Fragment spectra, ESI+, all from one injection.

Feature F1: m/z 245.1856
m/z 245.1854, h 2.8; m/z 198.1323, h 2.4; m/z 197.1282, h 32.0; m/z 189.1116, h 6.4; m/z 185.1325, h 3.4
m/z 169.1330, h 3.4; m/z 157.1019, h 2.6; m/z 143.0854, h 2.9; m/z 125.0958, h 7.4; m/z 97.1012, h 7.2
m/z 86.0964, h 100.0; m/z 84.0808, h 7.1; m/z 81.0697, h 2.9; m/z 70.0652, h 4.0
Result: Likely formula C12H24N2O3 ([M+H]+, ion C12H25N2O3+). Likely class: Carboxylic acids and derivatives. Confidence 0.95. It comes off at 3.1 min.
Possible structures for C12H24N2O3 [M+H]+ (probability): Leucylleucine, CC(C)CC(N)C(=O)NC(CC(C)C)C(=O)O: 0.17 | H-Leu-Ile-OH, CCC(C)C(NC(=O)C(N)CC(C)C)C(=O)O: 0.06 | Isoleucylisoleucine, CCC(C)C(N)C(=O)NC(C(=O)O)C(C)CC: 0.03 | none of these: 0.74
Fragment ions: 70.0652: C4H8N+ | 84.0808: C5H10N+ | 86.0964: C5H12N+ | 97.1012: C7H13+ | 125.0958: C8H13O+ | 197.1282: C10H17N2O2+ | 245.1854: C12H25N2O3+ precursor

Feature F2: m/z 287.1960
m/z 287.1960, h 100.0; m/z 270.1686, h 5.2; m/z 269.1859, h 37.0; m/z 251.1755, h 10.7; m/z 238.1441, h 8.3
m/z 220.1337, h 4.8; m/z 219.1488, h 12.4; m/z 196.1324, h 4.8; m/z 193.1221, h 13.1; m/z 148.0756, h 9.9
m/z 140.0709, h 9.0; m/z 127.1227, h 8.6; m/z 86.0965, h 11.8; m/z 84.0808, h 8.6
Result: Likely formula C14H26N2O4 ([M+H]+, ion C14H27N2O4+). Confidence 0.74. It comes off at 3.1 min.
Possible structures for C14H26N2O4 [M+H]+ (probability): CC(=O)NCCCCCNC(=O)CCCCCC(=O)O (in silico): 0.10 | 6-(6-acetamidohexanoylamino)hexanoic acid, CC(=O)NCCCCCC(=O)NCCCCCC(=O)O: 0.04 | none of these: 0.86
Fragment ions: 84.0808: C5H10N+ | 86.0965: C5H12N+ | 127.1227: C7H15N2+ | 140.0709: C7H10NO2+ | 148.0756: C9H10NO+ | 193.1221: C12H17O2+ | 196.1324: C11H18NO2+ | 219.1488: C13H19N2O+ | 220.1337: C13H18NO2+ | 238.1441: C13H20NO3+ | 251.1755: C14H23N2O2+ | 269.1859: C14H25N2O3+ | 270.1686: C14H24NO4+ | 287.1960: C14H27N2O4+ precursor

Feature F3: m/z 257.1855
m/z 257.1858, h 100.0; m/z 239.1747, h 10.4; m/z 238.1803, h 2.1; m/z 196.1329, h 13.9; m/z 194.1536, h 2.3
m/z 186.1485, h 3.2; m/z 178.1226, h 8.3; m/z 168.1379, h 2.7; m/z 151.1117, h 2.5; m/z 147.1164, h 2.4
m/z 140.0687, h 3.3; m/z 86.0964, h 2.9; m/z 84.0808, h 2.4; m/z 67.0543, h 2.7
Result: Composition C13H25N2O3+; not identified further. Confidence 0.99. It comes off at 3.0 min.
Fragment ions: 67.0543: C5H7+ | 84.0808: C5H10N+ | 86.0964: C5H12N+ | 147.1164: C11H15+ | 151.1117: C10H15O+ | 168.1379: C10H18NO+ | 178.1226: C11H16NO+ | 186.1485: C10H20NO2+ | 194.1536: C12H20NO+ | 196.1329: C11H18NO2+ | 239.1747: C13H23N2O2+ | 257.1858: C13H25N2O3+ precursor

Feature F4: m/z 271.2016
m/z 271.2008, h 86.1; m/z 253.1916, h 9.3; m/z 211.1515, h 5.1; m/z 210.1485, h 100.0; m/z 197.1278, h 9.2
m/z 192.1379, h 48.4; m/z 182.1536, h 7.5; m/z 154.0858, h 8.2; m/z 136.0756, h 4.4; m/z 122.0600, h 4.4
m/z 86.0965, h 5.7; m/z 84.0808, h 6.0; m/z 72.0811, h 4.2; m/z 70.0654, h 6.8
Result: Best ion formula, uncertain: C14H27N2O3+. Confidence 0.50. It comes off at 2.5 min.
Fragment ions: 70.0654: C4H8N+ | 72.0811: C4H10N+ | 84.0808: C5H10N+ | 86.0965: C5H12N+ | 122.0600: C7H8NO+ | 136.0756: C8H10NO+ | 154.0858: C8H12NO2+ | 182.1536: C11H20NO+ | 192.1379: C12H18NO+ | 197.1278: C10H17N2O2+ | 210.1485: C12H20NO2+ | 253.1916: C14H25N2O2+ | 271.2008: C14H27N2O3+ precursor

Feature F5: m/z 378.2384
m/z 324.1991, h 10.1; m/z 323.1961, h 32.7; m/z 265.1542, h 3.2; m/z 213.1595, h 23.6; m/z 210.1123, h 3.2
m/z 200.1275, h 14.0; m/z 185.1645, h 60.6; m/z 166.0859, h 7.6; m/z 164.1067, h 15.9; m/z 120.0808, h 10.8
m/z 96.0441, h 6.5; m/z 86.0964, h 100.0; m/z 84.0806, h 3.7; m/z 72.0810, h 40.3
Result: Likely formula C20H31N3O4 ([M+H]+, ion C20H32N3O4+). Confidence 0.96. It comes off at 3.1 min.
Possible structures for C20H31N3O4 [M+H]+ (probability): Ile-Val-Phe, CCC(C)C(N)C(=O)NC(C(=O)NC(Cc1ccccc1)C(=O)O)C(C)C: 0.44 | Leu-Val-Phe, CC(C)CC(N)C(=O)NC(C(=O)NC(Cc1ccccc1)C(=O)O)C(C)C: 0.04 | Val-Ile-Phe, CCC(C)C(NC(=O)C(N)C(C)C)C(=O)NC(Cc1ccccc1)C(=O)O: 0.03 | none of these: 0.49
Fragment ions: 72.0810: C4H10N+ | 86.0964: C5H12N+ | 96.0441: C5H6NO+ | 120.0808: C8H10N+ | 164.1067: C10H14NO+ | 166.0859: C9H12NO2+ | 185.1645: C10H21N2O+ | 200.1275: C10H18NO3+ | 213.1595: C11H21N2O2+ | 323.1961: C17H27N2O4+

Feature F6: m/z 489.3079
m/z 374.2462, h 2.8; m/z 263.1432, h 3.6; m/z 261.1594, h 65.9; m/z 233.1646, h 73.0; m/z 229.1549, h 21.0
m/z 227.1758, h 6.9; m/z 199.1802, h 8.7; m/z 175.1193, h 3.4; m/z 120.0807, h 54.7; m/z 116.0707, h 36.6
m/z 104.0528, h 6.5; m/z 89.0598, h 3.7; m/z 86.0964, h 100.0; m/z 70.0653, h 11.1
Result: Composition C26H41N4O5+; not identified further. Confidence 1.00. It comes off at 3.5 min.
Fragment ions: 70.0653: C4H8N+ | 86.0964: C5H12N+ | 116.0707: C5H10NO2+ | 120.0807: C8H10N+ | 199.1802: C11H23N2O+ | 227.1758: C12H23N2O2+ | 229.1549: C11H21N2O3+ | 233.1646: C14H21N2O+ | 261.1594: C15H21N2O2+

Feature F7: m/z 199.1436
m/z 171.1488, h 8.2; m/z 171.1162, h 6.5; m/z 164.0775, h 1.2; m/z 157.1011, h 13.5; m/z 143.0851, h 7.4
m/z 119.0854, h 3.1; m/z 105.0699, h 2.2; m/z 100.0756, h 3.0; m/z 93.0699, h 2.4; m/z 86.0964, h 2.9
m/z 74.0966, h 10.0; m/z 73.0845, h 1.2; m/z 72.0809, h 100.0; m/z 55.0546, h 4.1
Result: Composition C10H19N2O2+; not identified further. Confidence 1.00. It comes off at 2.6 min.
Possible structures (probability): 3,6-Diisopropylpiperazine-2,5-dione, CC(C)C1NC(=O)C(C(C)C)NC1=O as [M+H]+: 0.18 | 3-propan-2-yl-6-propylpiperazine-2,5-dione, CCCC1NC(=O)C(C(C)C)NC1=O as [M+H]+: 0.04 | Valylvaline, CC(C)C(N)C(=O)NC(C(=O)O)C(C)C as [M+H-H2O]+: 0.04 | none of these: 0.74
Fragment ions: 55.0546: C4H7+ | 72.0809: C4H10N+ | 74.0966: C4H12N+ | 171.1488: C9H19N2O+

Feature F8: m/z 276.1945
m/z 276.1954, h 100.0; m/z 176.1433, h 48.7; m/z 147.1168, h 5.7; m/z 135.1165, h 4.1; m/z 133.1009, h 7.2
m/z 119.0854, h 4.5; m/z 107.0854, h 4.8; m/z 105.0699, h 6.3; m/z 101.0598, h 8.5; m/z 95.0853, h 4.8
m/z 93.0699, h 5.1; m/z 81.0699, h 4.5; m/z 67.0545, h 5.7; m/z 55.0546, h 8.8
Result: Formula only (level 4): ion C17H26NO2+; adduct uncertain. It comes off at 3.6 min.
Fragment ions: 55.0546: C4H7+ | 67.0545: C5H7+ | 81.0699: C6H9+ | 93.0699: C7H9+ | 95.0853: C7H11+ | 101.0598: C5H9O2+ | 105.0699: C8H9+ | 107.0854: C8H11+ | 119.0854: C9H11+ | 133.1009: C10H13+ | 135.1165: C10H15+ | 147.1168: C11H15+ | 176.1433: C12H18N+ | 276.1954: C17H26NO2+ precursor

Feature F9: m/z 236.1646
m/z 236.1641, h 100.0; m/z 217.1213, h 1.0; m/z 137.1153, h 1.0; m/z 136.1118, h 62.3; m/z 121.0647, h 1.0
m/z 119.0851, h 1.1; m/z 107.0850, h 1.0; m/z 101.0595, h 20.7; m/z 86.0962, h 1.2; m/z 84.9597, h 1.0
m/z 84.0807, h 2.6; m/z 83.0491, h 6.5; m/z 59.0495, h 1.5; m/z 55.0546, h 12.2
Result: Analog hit: 4-aminovaleric acid betaine | CC(CCC(=O)[O-])[N+](C)(C)C | [M+H]+ | delta +76.0313 | +C6H4. That gives C14H21NO2 ([M+H]+). The link is tentative. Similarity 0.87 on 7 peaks. It comes off at 2.5 min.
Fragment ions: 55.0546: C4H7+ | 59.0495: C3H7O+ | 83.0491: C5H7O+ | 101.0595: C5H9O2+ | 136.1118: C9H14N+ | 236.1641: C14H22NO2+ precursor

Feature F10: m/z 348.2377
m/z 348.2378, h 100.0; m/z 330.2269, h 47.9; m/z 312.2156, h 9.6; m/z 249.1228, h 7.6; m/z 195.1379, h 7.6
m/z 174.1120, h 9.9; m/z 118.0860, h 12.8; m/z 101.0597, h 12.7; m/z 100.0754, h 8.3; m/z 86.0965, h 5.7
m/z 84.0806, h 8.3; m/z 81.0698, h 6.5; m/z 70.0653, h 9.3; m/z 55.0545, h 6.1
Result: Likely formula C17H33NO6 ([M+H]+, ion C17H34NO6+). Confidence 0.83. It comes off at 2.7 min.
Fragment ions: 55.0545: C4H7+ | 70.0653: C4H8N+ | 81.0698: C6H9+ | 84.0806: C5H10N+ | 86.0965: C5H12N+ | 100.0754: C5H10NO+ | 101.0597: C5H9O2+ | 118.0860: C5H12NO2+ | 174.1120: C8H16NO3+ | 312.2156: C17H30NO4+ | 330.2269: C17H32NO5+ | 348.2378: C17H34NO6+ precursor

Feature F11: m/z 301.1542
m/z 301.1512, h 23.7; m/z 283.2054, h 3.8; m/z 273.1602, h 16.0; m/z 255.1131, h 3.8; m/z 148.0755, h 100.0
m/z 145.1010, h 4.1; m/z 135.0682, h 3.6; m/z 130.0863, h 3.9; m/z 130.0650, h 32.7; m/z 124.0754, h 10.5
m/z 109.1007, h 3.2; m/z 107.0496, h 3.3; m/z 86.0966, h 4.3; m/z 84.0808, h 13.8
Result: Composition C17H21N2O3+; not identified further. Confidence 1.00. It comes off at 3.5 min.
Fragment ions: 84.0808: C5H10N+ | 86.0966: C5H12N+ | 124.0754: C7H10NO+ | 130.0650: C9H8N+ | 145.1010: C11H13+ | 148.0755: C9H10NO+ | 273.1602: C16H21N2O2+ | 301.1512: C17H21N2O3+ precursor

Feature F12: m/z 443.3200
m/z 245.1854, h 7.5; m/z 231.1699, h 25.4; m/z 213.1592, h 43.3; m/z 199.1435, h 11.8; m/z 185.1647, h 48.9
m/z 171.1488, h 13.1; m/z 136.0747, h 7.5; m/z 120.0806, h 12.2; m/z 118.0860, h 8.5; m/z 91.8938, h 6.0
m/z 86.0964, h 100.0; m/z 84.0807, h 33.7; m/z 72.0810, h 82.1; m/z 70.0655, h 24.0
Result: Likely formula C22H42N4O5 ([M+H]+, ion C22H43N4O5+). Likely class: Polypeptides. Confidence 0.97. It comes off at 3.2 min.
Fragment ions: 70.0655: C4H8N+ | 72.0810: C4H10N+ | 84.0807: C5H10N+ | 86.0964: C5H12N+ | 118.0860: C5H12NO2+ | 120.0806: C8H10N+ | 136.0747: C8H10NO+ | 171.1488: C9H19N2O+ | 185.1647: C10H21N2O+ | 199.1435: C10H19N2O2+ | 213.1592: C11H21N2O2+ | 231.1699: C11H23N2O3+ | 245.1854: C12H25N2O3+

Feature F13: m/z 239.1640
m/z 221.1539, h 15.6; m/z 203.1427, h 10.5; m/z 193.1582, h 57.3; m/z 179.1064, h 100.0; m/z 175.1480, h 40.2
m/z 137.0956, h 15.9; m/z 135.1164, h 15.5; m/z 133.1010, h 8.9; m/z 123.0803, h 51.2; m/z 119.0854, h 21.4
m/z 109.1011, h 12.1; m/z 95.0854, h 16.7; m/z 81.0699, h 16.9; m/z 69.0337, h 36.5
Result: Likely formula C14H22O3 ([M+H]+, ion C14H23O3+). Confidence 0.94. It comes off at 2.9 min.
Fragment ions: 69.0337: C4H5O+ | 81.0699: C6H9+ | 95.0854: C7H11+ | 109.1011: C8H13+ | 119.0854: C9H11+ | 123.0803: C8H11O+ | 133.1010: C10H13+ | 135.1164: C10H15+ | 137.0956: C9H13O+ | 175.1480: C13H19+ | 179.1064: C11H15O2+ | 193.1582: C13H21O+ | 203.1427: C14H19O+ | 221.1539: C14H21O2+

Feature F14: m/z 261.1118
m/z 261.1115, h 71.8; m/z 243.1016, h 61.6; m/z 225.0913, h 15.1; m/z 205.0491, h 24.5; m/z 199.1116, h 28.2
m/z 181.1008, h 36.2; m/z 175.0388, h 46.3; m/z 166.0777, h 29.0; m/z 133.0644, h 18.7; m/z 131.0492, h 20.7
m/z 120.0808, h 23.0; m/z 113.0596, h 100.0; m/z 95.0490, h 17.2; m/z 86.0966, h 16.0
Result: Formula only (level 4): ion C15H17O4+; adduct uncertain. It comes off at 3.5 min.
Fragment ions: 95.0490: C6H7O+ | 113.0596: C6H9O2+ | 131.0492: C9H7O+ | 133.0644: C9H9O+ | 166.0777: C13H10+• | 175.0388: C10H7O3+ | 181.1008: C14H13+ | 199.1116: C14H15O+ | 205.0491: C11H9O4+ | 225.0913: C15H13O2+ | 243.1016: C15H15O3+ | 261.1115: C15H17O4+ precursor

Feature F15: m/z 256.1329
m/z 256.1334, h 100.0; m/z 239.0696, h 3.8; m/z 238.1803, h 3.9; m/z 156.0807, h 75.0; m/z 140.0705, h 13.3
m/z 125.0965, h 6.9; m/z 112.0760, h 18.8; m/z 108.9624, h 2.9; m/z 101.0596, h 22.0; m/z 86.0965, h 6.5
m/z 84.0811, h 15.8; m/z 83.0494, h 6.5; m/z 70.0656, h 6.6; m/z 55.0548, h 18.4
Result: Likely formula C16H18NO2 ([M]+, ion C16H18NO2+). Likely class: Pyridines and derivatives. Confidence 0.90. It comes off at 2.5 min.
Possible structures for C16H18NO2 [M]+ (probability): O=C(O)CCCC[n+]1ccc(-c2ccccc2)cc1 (in silico): 0.18 | O=C(O)CCCC[n+]1cccc(-c2ccccc2)c1 (in silico): 0.03 | none of these: 0.79
Fragment ions: 55.0548: C4H7+ | 70.0656: C4H8N+ | 83.0494: C5H7O+ | 84.0811: C5H10N+ | 86.0965: C5H12N+ | 101.0596: C5H9O2+ | 112.0760: C6H10NO+ | 125.0965: C8H13O+ | 140.0705: C7H10NO2+ | 156.0807: C11H10N+ | 256.1334: C16H18NO2+ precursor

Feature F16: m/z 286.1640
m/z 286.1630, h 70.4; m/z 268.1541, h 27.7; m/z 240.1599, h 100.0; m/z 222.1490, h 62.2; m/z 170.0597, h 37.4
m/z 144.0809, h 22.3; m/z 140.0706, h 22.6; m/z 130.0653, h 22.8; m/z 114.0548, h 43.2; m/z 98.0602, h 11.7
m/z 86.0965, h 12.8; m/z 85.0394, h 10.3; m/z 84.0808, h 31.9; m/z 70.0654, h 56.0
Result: Likely formula C14H23NO5 ([M+H]+, ion C14H24NO5+). Confidence 0.92. It comes off at 2.6 min.
Possible structures for C14H23NO5 [M+H]+ (probability): 1-(8-carboxyoctanoyl)pyrrolidine-2-carboxylic acid, O=C(O)CCCCCCCC(=O)N1CCCC1C(=O)O (in silico): 0.14 | none of these: 0.86
Fragment ions: 70.0654: C4H8N+ | 84.0808: C5H10N+ | 86.0965: C5H12N+ | 98.0602: C5H8NO+ | 114.0548: C5H8NO2+ | 130.0653: C9H8N+ | 140.0706: C7H10NO2+ | 144.0809: C10H10N+ | 170.0597: C11H8NO+ | 222.1490: C13H20NO2+ | 240.1599: C13H22NO3+ | 268.1541: C14H22NO4+ | 286.1630: C14H24NO5+ precursor

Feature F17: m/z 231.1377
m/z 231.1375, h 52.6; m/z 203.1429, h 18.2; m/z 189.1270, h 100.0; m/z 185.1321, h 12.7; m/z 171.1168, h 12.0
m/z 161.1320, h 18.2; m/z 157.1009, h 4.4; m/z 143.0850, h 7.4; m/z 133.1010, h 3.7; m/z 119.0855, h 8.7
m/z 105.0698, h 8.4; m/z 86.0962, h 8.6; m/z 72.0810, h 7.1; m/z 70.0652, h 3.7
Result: Composition C15H19O2+; not identified further. Confidence 1.00. It comes off at 3.0 min.
Fragment ions: 105.0698: C8H9+ | 119.0855: C9H11+ | 143.0850: C11H11+ | 157.1009: C12H13+ | 161.1320: C12H17+ | 171.1168: C13H15+ | 185.1321: C14H17+ | 189.1270: C13H17O+ | 203.1429: C14H19O+ | 231.1375: C15H19O2+ precursor

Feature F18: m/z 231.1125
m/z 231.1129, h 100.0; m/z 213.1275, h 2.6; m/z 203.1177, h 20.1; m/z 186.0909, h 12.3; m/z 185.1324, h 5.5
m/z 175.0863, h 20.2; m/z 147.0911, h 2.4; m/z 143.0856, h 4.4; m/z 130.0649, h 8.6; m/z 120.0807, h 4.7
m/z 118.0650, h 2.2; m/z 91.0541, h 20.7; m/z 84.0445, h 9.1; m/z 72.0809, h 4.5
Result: Composition C13H15N2O2+; not identified further. Confidence 0.99. It comes off at 3.2 min.
Possible structures (probability): 3-benzyl-6-(2-hydroxyethyl)piperazine-2,5-dione, O=C1NC(Cc2ccccc2)C(=O)NC1CCO as [M+H-H2O]+: 0.12 | O=C1NC2CCC(=O)N2C1Cc1ccccc1 as [M+H]+: 0.06 | none of these: 0.82
Fragment ions: 72.0809: C4H10N+ | 84.0445: C4H6NO+ | 91.0541: C7H7+ | 118.0650: C8H8N+ | 120.0807: C8H10N+ | 130.0649: C9H8N+ | 143.0856: C11H11+ | 147.0911: C9H11N2+ | 175.0863: C10H11N2O+ | 186.0909: C12H12NO+ | 203.1177: C12H15N2O+ | 231.1129: C13H15N2O2+ precursor

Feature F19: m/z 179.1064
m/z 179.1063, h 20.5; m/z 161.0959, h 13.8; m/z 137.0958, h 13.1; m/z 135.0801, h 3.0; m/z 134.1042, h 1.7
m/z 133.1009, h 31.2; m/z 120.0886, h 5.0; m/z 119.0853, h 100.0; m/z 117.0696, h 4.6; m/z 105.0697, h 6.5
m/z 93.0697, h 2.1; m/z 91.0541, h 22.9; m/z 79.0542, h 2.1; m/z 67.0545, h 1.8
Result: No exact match. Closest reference: 3-hydroxy-4,6-nonadienoic acid, CCC=CC=CC(O)CC(=O)O ([M+H-H2O]+ 153.0910), shifted by +26.0157 (+C2H2). Ion formula C11H15O2+. Likely change: C2H2 more (two carbons and a double bond). The formula is firmer than the structure. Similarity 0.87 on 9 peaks. It comes off at 2.7 min.
Fragment ions: 67.0545: C5H7+ | 79.0542: C6H7+ | 91.0541: C7H7+ | 93.0697: C7H9+ | 105.0697: C8H9+ | 117.0696: C9H9+ | 119.0853: C9H11+ | 133.1009: C10H13+ | 135.0801: C9H11O+ | 137.0958: C9H13O+ | 161.0959: C11H13O+ | 179.1063: C11H15O2+ precursor

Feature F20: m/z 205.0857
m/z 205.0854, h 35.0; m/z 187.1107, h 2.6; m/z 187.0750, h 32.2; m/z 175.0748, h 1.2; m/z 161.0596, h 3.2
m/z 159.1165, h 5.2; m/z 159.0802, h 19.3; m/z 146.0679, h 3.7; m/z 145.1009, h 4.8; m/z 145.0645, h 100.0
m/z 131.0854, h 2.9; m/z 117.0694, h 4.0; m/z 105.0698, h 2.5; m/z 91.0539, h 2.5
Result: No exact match. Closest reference: 7,8-dihydroxy-3,5,7-trimethyl-8H-isochromen-6-one, CC1=CC2=C(C)C(=O)C(C)(O)C(O)C2=CO1 ([M+H]+ 223.0965), shifted by -18.0106 (-H2O). That gives C12H13O3+. The link is tentative. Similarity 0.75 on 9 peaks. It comes off at 3.3 min.
Fragment ions: 91.0539: C7H7+ | 105.0698: C8H9+ | 117.0694: C9H9+ | 131.0854: C10H11+ | 145.0645: C10H9O+ | 159.0802: C11H11O+ | 161.0596: C10H9O2+ | 175.0748: C11H11O2+ | 187.0750: C12H11O2+ | 205.0854: C12H13O3+ precursor

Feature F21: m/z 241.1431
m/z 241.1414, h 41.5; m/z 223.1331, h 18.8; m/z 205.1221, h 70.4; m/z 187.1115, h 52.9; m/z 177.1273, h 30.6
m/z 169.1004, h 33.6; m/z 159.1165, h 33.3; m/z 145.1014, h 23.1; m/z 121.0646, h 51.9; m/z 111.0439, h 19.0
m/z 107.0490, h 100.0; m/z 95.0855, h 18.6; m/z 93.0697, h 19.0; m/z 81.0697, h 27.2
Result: Level 4: C13H20O4 | [M+H]+. It comes off at 3.0 min.
Fragment ions: 81.0697: C6H9+ | 93.0697: C7H9+ | 95.0855: C7H11+ | 107.0490: C7H7O+ | 111.0439: C6H7O2+ | 121.0646: C8H9O+ | 145.1014: C11H13+ | 159.1165: C12H15+ | 169.1004: C13H13+ | 177.1273: C12H17O+ | 187.1115: C13H15O+ | 205.1221: C13H17O2+ | 223.1331: C13H19O3+ | 241.1414: C13H21O4+ precursor

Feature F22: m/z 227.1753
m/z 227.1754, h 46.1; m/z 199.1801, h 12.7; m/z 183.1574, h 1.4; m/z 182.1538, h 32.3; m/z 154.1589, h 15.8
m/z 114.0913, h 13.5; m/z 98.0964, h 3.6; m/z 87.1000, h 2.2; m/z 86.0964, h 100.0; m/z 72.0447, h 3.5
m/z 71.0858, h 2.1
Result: Composition C12H23N2O2+; not identified further. Likely class: Carboxylic acids and derivatives. Confidence 1.00. It comes off at 3.5 min.
Fragment ions: 86.0964: C5H12N+ | 114.0913: C6H12NO+ | 154.1589: C10H20N+ | 182.1538: C11H20NO+ | 199.1801: C11H23N2O+ | 227.1754: C12H23N2O2+ precursor

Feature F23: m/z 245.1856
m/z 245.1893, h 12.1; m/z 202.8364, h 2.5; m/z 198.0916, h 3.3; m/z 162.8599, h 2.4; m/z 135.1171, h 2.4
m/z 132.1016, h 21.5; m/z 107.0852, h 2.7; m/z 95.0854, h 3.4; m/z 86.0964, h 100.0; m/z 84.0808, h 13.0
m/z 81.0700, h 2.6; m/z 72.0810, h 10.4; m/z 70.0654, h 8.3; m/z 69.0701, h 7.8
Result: Likely formula C12H24N2O3 ([M+H]+, ion C12H25N2O3+). Likely class: Carboxylic acids and derivatives. Confidence 0.94. It comes off at 2.6 min.
Possible structures for C12H24N2O3 [M+H]+ (probability): Isoleucylisoleucine, CCC(C)C(N)C(=O)NC(C(=O)O)C(C)CC: 0.06 | Leucylleucine, CC(C)CC(N)C(=O)NC(CC(C)C)C(=O)O: 0.05 | H-Leu-Ile-OH, CCC(C)C(NC(=O)C(N)CC(C)C)C(=O)O: 0.05 | H-Ile-Leu-OH, CCC(C)C(N)C(=O)NC(CC(C)C)C(=O)O: 0.04 | none of these: 0.80
Fragment ions: 69.0701: C5H9+ | 70.0654: C4H8N+ | 72.0810: C4H10N+ | 84.0808: C5H10N+ | 86.0964: C5H12N+ | 132.1016: C6H14NO2+

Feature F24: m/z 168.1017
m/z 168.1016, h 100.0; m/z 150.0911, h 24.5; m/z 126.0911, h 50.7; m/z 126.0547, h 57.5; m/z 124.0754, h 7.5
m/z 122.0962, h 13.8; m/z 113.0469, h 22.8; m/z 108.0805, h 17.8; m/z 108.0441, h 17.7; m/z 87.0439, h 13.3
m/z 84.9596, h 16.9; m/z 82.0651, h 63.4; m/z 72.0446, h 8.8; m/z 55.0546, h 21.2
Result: Composition C9H14NO2+; not identified further. Confidence 0.92. It comes off at 2.6 min.
Fragment ions: 55.0546: C4H7+ | 72.0446: C3H6NO+ | 82.0651: C5H8N+ | 87.0439: C4H7O2+ | 108.0441: C6H6NO+ | 108.0805: C7H10N+ | 122.0962: C8H12N+ | 124.0754: C7H10NO+ | 126.0547: C6H8NO2+ | 126.0911: C7H12NO+ | 150.0911: C9H12NO+ | 168.1016: C9H14NO2+ precursor

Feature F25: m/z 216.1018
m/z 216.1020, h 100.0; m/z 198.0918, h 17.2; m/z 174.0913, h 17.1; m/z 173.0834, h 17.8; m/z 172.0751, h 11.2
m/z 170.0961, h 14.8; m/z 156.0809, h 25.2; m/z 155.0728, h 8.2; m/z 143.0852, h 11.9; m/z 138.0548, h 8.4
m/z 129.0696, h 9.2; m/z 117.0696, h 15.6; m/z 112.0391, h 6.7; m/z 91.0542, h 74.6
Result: Composition C13H14NO2+; not identified further. Confidence 0.99. It comes off at 3.5 min.
Fragment ions: 91.0542: C7H7+ | 112.0391: C5H6NO2+ | 117.0696: C9H9+ | 129.0696: C10H9+ | 138.0548: C7H8NO2+ | 143.0852: C11H11+ | 155.0728: C11H9N+• | 156.0809: C11H10N+ | 170.0961: C12H12N+ | 172.0751: C11H10NO+ | 173.0834: C11H11NO+• | 174.0913: C11H12NO+ | 198.0918: C13H12NO+ | 216.1020: C13H14NO2+ precursor

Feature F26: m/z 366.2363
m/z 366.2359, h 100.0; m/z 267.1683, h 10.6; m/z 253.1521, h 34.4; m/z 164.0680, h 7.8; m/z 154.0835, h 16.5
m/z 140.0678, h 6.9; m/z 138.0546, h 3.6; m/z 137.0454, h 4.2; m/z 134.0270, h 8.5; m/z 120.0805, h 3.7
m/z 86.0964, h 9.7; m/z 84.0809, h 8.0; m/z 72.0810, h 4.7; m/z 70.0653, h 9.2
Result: Likely formula C17H33N3O4 ([M+Na]+, ion C17H33N3NaO4+). Confidence 0.91. It comes off at 2.8 min.
Fragment ions: 70.0653: C4H8N+ | 72.0810: C4H10N+ | 84.0809: C5H10N+ | 86.0964: C5H12N+ | 120.0805: C8H10N+ | 138.0546: C7H8NO2+ | 140.0678: C5H11NNaO2+ | 154.0835: C6H13NNaO2+ | 164.0680: C7H11NNaO2+ | 253.1521: C11H22N2NaO3+ | 267.1683: C12H24N2NaO3+ | 366.2359: C17H33N3NaO4+ precursor

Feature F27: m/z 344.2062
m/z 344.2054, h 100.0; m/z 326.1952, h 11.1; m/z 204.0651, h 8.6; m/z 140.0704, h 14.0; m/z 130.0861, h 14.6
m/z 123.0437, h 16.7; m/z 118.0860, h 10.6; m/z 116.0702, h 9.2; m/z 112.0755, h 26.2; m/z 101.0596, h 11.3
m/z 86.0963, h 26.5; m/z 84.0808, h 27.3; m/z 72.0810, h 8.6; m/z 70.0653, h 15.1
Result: Level 4: C17H29NO6 | [M+H]+. It comes off at 2.5 min.
Fragment ions: 70.0653: C4H8N+ | 72.0810: C4H10N+ | 84.0808: C5H10N+ | 86.0963: C5H12N+ | 101.0596: C5H9O2+ | 112.0755: C6H10NO+ | 116.0702: C5H10NO2+ | 118.0860: C5H12NO2+ | 123.0437: C7H7O2+ | 130.0861: C6H12NO2+ | 140.0704: C7H10NO2+ | 326.1952: C17H28NO5+ | 344.2054: C17H30NO6+ precursor

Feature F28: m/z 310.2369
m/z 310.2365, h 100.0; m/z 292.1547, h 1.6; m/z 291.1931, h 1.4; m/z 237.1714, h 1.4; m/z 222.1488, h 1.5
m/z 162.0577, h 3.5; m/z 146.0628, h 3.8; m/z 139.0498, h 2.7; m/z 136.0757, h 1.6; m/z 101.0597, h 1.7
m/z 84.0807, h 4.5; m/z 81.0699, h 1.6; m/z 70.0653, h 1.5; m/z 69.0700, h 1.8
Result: Composition C18H32NO3+; not identified further. Confidence 0.96. It comes off at 2.9 min.
Fragment ions: 69.0700: C5H9+ | 70.0653: C4H8N+ | 81.0699: C6H9+ | 84.0807: C5H10N+ | 101.0597: C5H9O2+ | 136.0757: C8H10NO+ | 222.1488: C13H20NO2+ | 237.1714: C14H23NO2+• | 310.2365: C18H32NO3+ precursor

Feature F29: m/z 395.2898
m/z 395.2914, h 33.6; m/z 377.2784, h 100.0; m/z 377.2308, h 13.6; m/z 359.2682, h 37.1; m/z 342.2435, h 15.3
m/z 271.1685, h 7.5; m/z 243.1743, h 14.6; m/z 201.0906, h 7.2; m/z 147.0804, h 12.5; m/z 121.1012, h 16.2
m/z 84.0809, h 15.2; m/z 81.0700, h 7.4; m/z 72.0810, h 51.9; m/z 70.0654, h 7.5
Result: Likely formula C22H38N2O4 ([M+H]+, ion C22H39N2O4+). Confidence 0.92. It comes off at 3.4 min.
Fragment ions: 70.0654: C4H8N+ | 72.0810: C4H10N+ | 81.0700: C6H9+ | 84.0809: C5H10N+ | 121.1012: C9H13+ | 147.0804: C10H11O+ | 201.0906: C13H13O2+ | 342.2435: C22H32NO2+ | 359.2682: C22H35N2O2+ | 377.2784: C22H37N2O3+ | 395.2914: C22H39N2O4+ precursor

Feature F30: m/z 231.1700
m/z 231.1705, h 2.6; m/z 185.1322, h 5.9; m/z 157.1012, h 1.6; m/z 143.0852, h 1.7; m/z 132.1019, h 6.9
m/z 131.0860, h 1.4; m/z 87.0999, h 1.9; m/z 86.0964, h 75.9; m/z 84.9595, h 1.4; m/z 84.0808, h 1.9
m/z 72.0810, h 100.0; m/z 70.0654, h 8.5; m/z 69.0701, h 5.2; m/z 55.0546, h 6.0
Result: ValylIsoleucine, C11H22N2O3, [M+H]+, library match (level 2). SMILES CC(C)C(N)C(=O)NC(C(=O)O)C(C)CC No standard was run, so an isomer is possible. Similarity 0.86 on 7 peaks. It comes off at 2.6 min.
Fragment ions: 55.0546: C4H7+ | 70.0654: C4H8N+ | 72.0810: C4H10N+ | 84.0808: C5H10N+ | 86.0964: C5H12N+ | 132.1019: C6H14NO2+ | 231.1705: C11H23N2O3+ precursor

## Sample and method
Source: Mus musculus
Instrument: Q Exactive
This injection: material: stool; latitude and longitude as deposited: 42.06 N, 87.67 W; time: post stress; method: C18 reverse phase, positive mode, Q Exactive; sleep: sleep deprivation; strain: C57BL/6N; treatment: MV; extract: methanol-water (1:1)
Study: ONR Primary - Stool
MassIVE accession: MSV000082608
